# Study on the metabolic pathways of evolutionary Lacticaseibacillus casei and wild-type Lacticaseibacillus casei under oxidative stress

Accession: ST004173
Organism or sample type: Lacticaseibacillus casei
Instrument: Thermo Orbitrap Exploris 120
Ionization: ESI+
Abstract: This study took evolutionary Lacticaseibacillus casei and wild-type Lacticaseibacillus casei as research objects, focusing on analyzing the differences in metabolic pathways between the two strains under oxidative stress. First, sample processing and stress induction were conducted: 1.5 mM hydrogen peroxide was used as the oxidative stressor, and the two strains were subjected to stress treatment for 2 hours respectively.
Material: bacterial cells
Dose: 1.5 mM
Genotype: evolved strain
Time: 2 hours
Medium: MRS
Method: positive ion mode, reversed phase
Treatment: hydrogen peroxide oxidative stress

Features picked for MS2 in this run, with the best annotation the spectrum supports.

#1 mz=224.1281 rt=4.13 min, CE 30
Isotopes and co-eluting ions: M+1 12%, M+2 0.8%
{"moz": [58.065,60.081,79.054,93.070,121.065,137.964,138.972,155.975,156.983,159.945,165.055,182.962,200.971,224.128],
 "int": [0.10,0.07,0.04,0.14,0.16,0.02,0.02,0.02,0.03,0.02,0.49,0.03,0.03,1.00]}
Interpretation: The ion is C12H18NO3+.
Peak assignments: m/z 58.065 C3H8N+ | m/z 60.081 C3H10N+ | m/z 79.054 C6H7+ | m/z 93.070 C7H9+ | m/z 121.065 C8H9O+ | m/z 165.055 C9H9O3+ (loss of C3H9N) | m/z 224.128 precursor

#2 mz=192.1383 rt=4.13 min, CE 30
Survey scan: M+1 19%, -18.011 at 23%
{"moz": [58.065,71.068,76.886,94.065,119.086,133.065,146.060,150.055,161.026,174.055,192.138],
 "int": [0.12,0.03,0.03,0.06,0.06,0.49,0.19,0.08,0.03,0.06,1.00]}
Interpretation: The ion is C12H18NO+.
Peak assignments: m/z 58.065 C3H8N+ | m/z 94.065 C6H8N+ (loss of C6H10O) | m/z 119.086 C9H11+ (loss of C3H7NO) | m/z 133.065 C9H9O+ (loss of C3H9N) | m/z 192.138 precursor
Ranked candidates for C12H18NO [M]+: (4-acetylphenyl)methyl-trimethylazanium, CC(=O)c1ccc(C[N+](C)(C)C)cc1 41% | trimethyl-(2-oxo-3-phenylpropyl)azanium, C[N+](C)(C)CC(=O)Cc1ccccc1 4% | not listed 55%

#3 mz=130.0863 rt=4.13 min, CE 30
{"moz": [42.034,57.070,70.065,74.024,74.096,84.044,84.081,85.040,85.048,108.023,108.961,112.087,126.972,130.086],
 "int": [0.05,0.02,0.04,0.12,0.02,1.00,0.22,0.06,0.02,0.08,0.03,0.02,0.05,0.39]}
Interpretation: The ion is C6H12NO2+. Possibly formed in the source.
Peak assignments: m/z 42.034 C2H4N+ (loss of C4H8O2) | m/z 70.065 C4H8N+ (loss of C2H4O2) | m/z 74.024 C2H4NO2+ (loss of C4H8) | m/z 84.044 C4H6NO+ (loss of C2H6O) | m/z 84.081 C5H10N+ (loss of CH2O2) | m/z 130.086 precursor

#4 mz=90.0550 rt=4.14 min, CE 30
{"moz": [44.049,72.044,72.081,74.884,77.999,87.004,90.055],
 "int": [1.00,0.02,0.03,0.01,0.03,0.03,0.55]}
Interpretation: C3H8NO2+; most likely C3H7NO2 as [M+H]+. No structure assigned. Class: Carboxylic acids and derivatives.
Peak assignments: m/z 44.049 C2H6N+ (loss of CH2O2) | m/z 90.055 precursor
Ranked candidates for C3H7NO2 [M+H]+: Alanine, CC(N)C(=O)O 29% | Sarcosine, CNCC(=O)O 12% | not listed 59%

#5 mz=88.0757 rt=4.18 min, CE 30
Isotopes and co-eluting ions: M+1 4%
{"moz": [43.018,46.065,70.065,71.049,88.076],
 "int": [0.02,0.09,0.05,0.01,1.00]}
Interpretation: C4H10NO+; most likely C4H9NO as [M+H]+. No structure assigned.
Peak assignments: m/z 43.018 C2H3O+ (loss of C2H7N) | m/z 46.065 C2H8N+ (loss of C2H2O) | m/z 70.065 C4H8N+ (loss of H2O) | m/z 71.049 C4H7O+ (loss of NH3) | m/z 88.076 precursor
Ranked candidates for C4H9NO [M+H]+: Dimethylacetamide, CC(=O)N(C)C 21% | N-ethylacetamide, CCNC(C)=O 11% | not listed 68%

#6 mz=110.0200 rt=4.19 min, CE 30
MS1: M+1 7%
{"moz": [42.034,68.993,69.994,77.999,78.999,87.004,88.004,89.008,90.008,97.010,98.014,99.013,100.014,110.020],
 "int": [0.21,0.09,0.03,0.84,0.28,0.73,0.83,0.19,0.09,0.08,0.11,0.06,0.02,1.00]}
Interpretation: No annotation.

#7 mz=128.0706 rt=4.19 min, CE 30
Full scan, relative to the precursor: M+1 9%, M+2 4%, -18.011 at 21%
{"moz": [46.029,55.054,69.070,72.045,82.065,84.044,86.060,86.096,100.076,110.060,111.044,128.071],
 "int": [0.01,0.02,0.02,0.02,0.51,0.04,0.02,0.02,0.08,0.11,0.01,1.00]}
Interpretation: The ion is C6H10NO2+.
Peak assignments: m/z 69.070 C5H9+ (loss of CHNO2) | m/z 82.065 C5H8N+ (loss of CH2O2) | m/z 84.044 C4H6NO+ (loss of C2H4O) | m/z 100.076 C5H10NO+ (loss of CO) | m/z 110.060 C6H8NO+ (loss of H2O) | m/z 128.071 precursor

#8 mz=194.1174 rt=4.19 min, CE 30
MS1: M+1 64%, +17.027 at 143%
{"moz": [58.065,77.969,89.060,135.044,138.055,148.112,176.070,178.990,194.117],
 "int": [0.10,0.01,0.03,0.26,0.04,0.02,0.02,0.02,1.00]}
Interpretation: Unknown.

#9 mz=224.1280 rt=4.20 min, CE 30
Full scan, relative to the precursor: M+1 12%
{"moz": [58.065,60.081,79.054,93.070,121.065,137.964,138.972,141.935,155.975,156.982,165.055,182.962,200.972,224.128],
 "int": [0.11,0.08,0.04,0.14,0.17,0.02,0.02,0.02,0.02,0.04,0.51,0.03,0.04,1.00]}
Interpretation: The ion is C12H18NO3+.
Peak assignments: m/z 58.065 C3H8N+ | m/z 60.081 C3H10N+ | m/z 79.054 C6H7+ | m/z 93.070 C7H9+ | m/z 121.065 C8H9O+ | m/z 165.055 C9H9O3+ (loss of C3H9N) | m/z 224.128 precursor

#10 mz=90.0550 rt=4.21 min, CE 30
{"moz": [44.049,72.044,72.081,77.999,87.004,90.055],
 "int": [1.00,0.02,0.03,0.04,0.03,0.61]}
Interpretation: The ion is C3H8NO2+. Possibly formed in the source.
Peak assignments: m/z 44.049 C2H6N+ (loss of CH2O2) | m/z 90.055 precursor

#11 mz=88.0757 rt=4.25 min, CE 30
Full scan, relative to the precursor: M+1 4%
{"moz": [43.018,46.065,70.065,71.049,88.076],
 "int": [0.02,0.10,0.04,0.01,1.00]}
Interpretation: C4H10NO+; most likely C4H9NO as [M+H]+. No structure assigned.
Peak assignments: m/z 43.018 C2H3O+ (loss of C2H7N) | m/z 46.065 C2H8N+ (loss of C2H2O) | m/z 70.065 C4H8N+ (loss of H2O) | m/z 71.049 C4H7O+ (loss of NH3) | m/z 88.076 precursor
Ranked candidates for C4H9NO [M+H]+: Dimethylacetamide, CC(=O)N(C)C 21% | N-ethylacetamide, CCNC(C)=O 11% | not listed 68%

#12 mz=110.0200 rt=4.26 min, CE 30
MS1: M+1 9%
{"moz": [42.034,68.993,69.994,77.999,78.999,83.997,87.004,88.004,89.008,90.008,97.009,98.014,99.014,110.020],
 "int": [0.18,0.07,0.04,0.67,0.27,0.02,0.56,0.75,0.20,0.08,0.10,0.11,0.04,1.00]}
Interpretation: No confident match or formula.

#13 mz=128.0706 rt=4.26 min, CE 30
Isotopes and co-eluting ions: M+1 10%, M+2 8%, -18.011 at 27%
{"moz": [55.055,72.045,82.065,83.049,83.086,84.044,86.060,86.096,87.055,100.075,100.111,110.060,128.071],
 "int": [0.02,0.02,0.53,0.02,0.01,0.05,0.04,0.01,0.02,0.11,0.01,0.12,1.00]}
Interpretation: The ion is C6H10NO2+. Possibly formed in the source.
Peak assignments: m/z 82.065 C5H8N+ (loss of CH2O2) | m/z 84.044 C4H6NO+ (loss of C2H4O) | m/z 86.060 C4H8NO+ (loss of C2H2O) | m/z 100.075 C5H10NO+ (loss of CO) | m/z 110.060 C6H8NO+ (loss of H2O) | m/z 128.071 precursor

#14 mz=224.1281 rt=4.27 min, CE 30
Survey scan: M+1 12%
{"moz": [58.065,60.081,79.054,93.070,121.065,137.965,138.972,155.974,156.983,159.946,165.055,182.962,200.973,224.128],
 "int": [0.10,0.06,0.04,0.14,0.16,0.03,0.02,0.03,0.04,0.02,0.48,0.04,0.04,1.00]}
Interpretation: The ion is C12H18NO3+.
Peak assignments: m/z 58.065 C3H8N+ | m/z 60.081 C3H10N+ | m/z 79.054 C6H7+ | m/z 93.070 C7H9+ | m/z 121.065 C8H9O+ | m/z 165.055 C9H9O3+ (loss of C3H9N) | m/z 224.128 precursor

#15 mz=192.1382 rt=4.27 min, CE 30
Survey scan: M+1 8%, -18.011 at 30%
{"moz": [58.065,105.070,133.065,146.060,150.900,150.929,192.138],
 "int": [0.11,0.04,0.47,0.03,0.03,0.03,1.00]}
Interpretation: The ion is C12H18NO+.
Peak assignments: m/z 58.065 C3H8N+ | m/z 105.070 C8H9+ (loss of C4H9NO) | m/z 133.065 C9H9O+ (loss of C3H9N) | m/z 192.138 precursor
Ranked candidates for C12H18NO [M]+: (4-acetylphenyl)methyl-trimethylazanium, CC(=O)c1ccc(C[N+](C)(C)C)cc1 30% | not listed 70%

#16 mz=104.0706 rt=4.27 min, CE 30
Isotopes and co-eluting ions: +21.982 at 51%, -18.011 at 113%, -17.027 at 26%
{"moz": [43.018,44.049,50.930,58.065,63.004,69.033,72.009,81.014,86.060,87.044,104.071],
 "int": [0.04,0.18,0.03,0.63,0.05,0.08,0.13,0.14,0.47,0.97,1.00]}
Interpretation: C4H10NO2+; most likely C4H9NO2 as [M+H]+. No structure assigned.
Peak assignments: m/z 43.018 C2H3O+ (loss of C2H7NO) | m/z 44.049 C2H6N+ (loss of C2H4O2) | m/z 58.065 C3H8N+ (loss of CH2O2) | m/z 69.033 C4H5O+ (loss of H2O + NH3) | m/z 86.060 C4H8NO+ (loss of H2O) | m/z 87.044 C4H7O2+ (loss of NH3) | m/z 104.071 precursor
Ranked candidates for C4H9NO2 [M+H]+: gamma-Aminobutyric acid, NCCCC(=O)O 19% | not listed 81%

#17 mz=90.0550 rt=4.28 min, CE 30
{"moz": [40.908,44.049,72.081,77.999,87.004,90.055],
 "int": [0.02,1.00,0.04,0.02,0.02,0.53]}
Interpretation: The ion is C3H8NO2+. Class: Carboxylic acids and derivatives. Possibly formed in the source.
Peak assignments: m/z 44.049 C2H6N+ (loss of CH2O2) | m/z 90.055 precursor

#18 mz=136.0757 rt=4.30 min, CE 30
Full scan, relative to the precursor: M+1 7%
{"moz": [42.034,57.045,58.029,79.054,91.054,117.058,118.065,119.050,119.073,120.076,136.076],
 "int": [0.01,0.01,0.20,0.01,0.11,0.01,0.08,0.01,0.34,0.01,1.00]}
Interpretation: The ion is C8H10NO+.
Peak assignments: m/z 58.029 C2H4NO+ (loss of C6H6) | m/z 79.054 C6H7+ (loss of C2H3NO) | m/z 91.054 C7H7+ (loss of CH3NO) | m/z 118.065 C8H8N+ (loss of H2O) | m/z 119.073 C8H9N+• | m/z 136.076 precursor

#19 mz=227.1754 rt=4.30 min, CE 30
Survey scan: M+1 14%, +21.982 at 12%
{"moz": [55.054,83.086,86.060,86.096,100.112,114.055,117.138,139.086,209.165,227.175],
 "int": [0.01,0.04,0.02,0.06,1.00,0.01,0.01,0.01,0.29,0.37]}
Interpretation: The ion is C12H23N2O2+.
Peak assignments: m/z 86.096 C5H12N+ | m/z 100.112 C6H14N+ | m/z 209.165 C12H21N2O+ (loss of H2O) | m/z 227.175 precursor

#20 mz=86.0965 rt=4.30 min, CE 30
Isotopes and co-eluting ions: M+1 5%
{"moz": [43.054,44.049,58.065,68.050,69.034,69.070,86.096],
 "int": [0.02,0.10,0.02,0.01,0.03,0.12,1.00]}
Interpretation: The ion is C5H12N+.
Peak assignments: m/z 43.054 C3H7+ (loss of C2H5N) | m/z 44.049 C2H6N+ (loss of C3H6) | m/z 58.065 C3H8N+ (loss of C2H4) | m/z 69.070 C5H9+ (loss of NH3) | m/z 86.096 precursor
